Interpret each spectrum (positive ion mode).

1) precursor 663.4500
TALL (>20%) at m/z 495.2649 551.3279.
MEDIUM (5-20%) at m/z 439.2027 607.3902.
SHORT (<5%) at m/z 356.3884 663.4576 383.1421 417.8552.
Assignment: [M+H]+, C42H63O4P, CC(C)(C)c1ccc(OP(=O)(Oc2ccc(C(C)(C)C)cc2C(C)(C)C)Oc2ccc(C(C)(C)C)cc2C(C)(C)C)c(C(C)(C)C)c1, Tris(2,4-di-tert-butylphenyl)phosphate [level 2]. Belongs to Organic acids and derivatives / Organic phosphoric acids and derivatives. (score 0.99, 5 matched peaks). Retention 81.9 min.
Peak assignments: 383.1421: C22H24O4P+; 439.2027: C26H32O4P+; 495.2649: C30H40O4P+; 551.3279: C34H48O4P+; 607.3902: C38H56O4P+ (loss of C4H8); 663.4576: C42H64O4P+ (precursor)

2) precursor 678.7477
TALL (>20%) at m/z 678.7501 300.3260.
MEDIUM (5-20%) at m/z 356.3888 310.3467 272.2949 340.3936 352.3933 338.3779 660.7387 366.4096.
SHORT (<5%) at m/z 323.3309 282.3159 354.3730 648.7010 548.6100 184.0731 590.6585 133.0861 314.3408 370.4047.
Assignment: Level 4: C46H96NO+. Retention 75.2 min.
Peak assignments: 272.2949: C17H38NO+; 282.3159: C19H40N+; 300.3260: C19H42NO+; 310.3467: C21H44N+; 323.3309: C22H43O+; 338.3779: C23H48N+; 340.3936: C23H50N+; 352.3933: C24H50N+; 354.3730: C23H48NO+; 356.3888: C23H50NO+; 366.4096: C25H52N+; 660.7387: C46H94N+ (loss of H2O); 678.7501: C46H96NO+ (precursor)

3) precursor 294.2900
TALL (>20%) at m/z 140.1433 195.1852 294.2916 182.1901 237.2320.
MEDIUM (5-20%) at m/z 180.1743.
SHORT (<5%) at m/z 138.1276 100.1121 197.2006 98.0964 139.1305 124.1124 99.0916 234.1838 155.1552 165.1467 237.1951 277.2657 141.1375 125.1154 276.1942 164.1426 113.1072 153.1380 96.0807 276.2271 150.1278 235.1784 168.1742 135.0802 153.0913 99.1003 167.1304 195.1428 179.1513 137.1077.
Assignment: Likely formula C18H35N3 ([M+H]+, ion C18H36N3+). (p = 0.87). Retention 87.9 min.
Peak assignments: 100.1121: C6H14N+; 138.1276: C9H16N+; 140.1433: C9H18N+; 180.1743: C12H22N+; 182.1901: C12H24N+; 195.1852: C12H23N2+ (loss of C6H13N); 237.2320: C15H29N2+ (loss of C3H7N); 294.2916: C18H36N3+ (precursor)

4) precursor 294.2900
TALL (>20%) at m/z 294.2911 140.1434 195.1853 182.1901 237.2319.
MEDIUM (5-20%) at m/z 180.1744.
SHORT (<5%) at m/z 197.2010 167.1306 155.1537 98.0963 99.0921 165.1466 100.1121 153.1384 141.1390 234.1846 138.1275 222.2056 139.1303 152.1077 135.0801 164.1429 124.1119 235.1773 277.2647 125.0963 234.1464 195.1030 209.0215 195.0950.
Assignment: Likely formula C18H35N3 ([M+H]+, ion C18H36N3+). (p = 0.87). Retention 86.7 min.
Peak assignments: 140.1434: C9H18N+; 180.1744: C12H22N+; 182.1901: C12H24N+; 195.1853: C12H23N2+ (loss of C6H13N); 197.2010: C12H25N2+ (loss of C6H11N); 237.2319: C15H29N2+ (loss of C3H7N); 294.2911: C18H36N3+ (precursor)

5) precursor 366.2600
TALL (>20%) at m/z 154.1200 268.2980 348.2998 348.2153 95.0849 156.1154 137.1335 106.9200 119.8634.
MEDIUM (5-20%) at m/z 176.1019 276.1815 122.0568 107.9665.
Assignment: Unassigned. Retention 87.8 min.

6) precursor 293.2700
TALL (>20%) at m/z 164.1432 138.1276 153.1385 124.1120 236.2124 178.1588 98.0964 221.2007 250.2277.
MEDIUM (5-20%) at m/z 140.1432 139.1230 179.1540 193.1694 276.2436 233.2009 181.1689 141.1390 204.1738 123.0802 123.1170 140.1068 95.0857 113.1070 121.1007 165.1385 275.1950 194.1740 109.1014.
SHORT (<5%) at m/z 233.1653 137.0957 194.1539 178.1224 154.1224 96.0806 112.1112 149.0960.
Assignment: Likely formula C17H32N4 ([M+H]+, ion C17H33N4+). (p = 0.94). Retention 85.7 min.
Peak assignments: 95.0857: C7H11+; 98.0964: C6H12N+; 109.1014: C8H13+; 113.1070: C6H13N2+; 121.1007: C9H13+; 123.1170: C9H15+; 124.1120: C8H14N+; 138.1276: C9H16N+; 139.1230: C8H15N2+; 140.1432: C9H18N+; 141.1390: C8H17N2+; 153.1385: C9H17N2+; 164.1432: C11H18N+; 165.1385: C10H17N2+; 178.1588: C12H20N+; 179.1540: C11H19N2+; 181.1689: C11H21N2+; 193.1694: C12H21N2+; 204.1738: C14H22N+ (loss of C3H11N3); 221.2007: C14H25N2+ (loss of C3H8N2); 233.2009: C15H25N2+ (loss of C2H8N2); 236.2124: C14H26N3+ (loss of C3H7N); 250.2277: C15H28N3+ (loss of C2H5N); 276.2436: C17H30N3+ (loss of NH3)

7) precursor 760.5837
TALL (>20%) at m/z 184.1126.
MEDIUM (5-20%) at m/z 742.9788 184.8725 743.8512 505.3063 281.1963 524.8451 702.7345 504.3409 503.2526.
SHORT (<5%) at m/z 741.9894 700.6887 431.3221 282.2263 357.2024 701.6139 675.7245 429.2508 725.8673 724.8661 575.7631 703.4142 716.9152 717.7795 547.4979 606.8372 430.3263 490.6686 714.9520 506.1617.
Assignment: Ion formula C42H83NO8P+; adduct and structure open. Class: Glycerophospholipids. (p = 0.93). Retention 80.9 min.
Peak assignments: 184.1126: C13H14N+

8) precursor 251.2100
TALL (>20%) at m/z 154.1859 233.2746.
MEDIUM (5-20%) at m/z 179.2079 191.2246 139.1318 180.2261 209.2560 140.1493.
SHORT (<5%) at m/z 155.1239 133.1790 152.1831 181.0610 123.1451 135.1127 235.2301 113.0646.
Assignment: Not annotated. Retention 79.6 min.

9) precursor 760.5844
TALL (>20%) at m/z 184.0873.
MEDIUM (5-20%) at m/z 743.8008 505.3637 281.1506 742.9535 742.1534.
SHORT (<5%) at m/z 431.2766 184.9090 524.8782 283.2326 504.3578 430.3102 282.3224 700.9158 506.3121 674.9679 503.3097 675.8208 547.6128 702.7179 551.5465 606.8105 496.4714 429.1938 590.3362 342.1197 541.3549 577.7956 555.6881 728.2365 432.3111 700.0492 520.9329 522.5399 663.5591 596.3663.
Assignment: Ion formula C42H83NO8P+; adduct and structure open. Class: Glycerophospholipids. (p = 0.93). Retention 89.4 min.
Peak assignments: 184.0873: C13H12O+•; 281.1506: C12H26O5P+; 431.2766: C19H44O8P+; 505.3637: C27H54O6P+

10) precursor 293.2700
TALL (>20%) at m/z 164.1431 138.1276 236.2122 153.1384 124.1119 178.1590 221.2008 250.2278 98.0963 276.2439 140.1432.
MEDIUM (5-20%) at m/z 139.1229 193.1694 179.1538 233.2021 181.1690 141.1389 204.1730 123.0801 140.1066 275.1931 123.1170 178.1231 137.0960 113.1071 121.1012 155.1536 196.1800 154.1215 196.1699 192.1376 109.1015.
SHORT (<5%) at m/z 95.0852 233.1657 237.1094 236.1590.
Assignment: Likely formula C17H32N4 ([M+H]+, ion C17H33N4+). (p = 0.94). Retention 84.7 min.
Peak assignments: 95.0852: C7H11+; 98.0963: C6H12N+; 109.1015: C8H13+; 113.1071: C6H13N2+; 121.1012: C9H13+; 123.1170: C9H15+; 124.1119: C8H14N+; 138.1276: C9H16N+; 139.1229: C8H15N2+; 140.1432: C9H18N+; 141.1389: C8H17N2+; 153.1384: C9H17N2+; 155.1536: C9H19N2+; 164.1431: C11H18N+; 178.1590: C12H20N+; 179.1538: C11H19N2+; 181.1690: C11H21N2+; 193.1694: C12H21N2+; 196.1800: C11H22N3+ (loss of C6H11N); 221.2008: C14H25N2+ (loss of C3H8N2); 233.2021: C15H25N2+ (loss of C2H8N2); 236.2122: C14H26N3+ (loss of C3H7N); 250.2278: C15H28N3+ (loss of C2H5N); 276.2439: C17H30N3+ (loss of NH3)

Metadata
Organism or sample type: Homo sapiens
Instrument: LTQ Orbitrap Velos
Method: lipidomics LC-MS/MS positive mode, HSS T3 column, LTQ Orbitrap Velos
Treatment: icMERS-CoV infection
Material: primary human airway epithelial cells
Time: 24 h
Project: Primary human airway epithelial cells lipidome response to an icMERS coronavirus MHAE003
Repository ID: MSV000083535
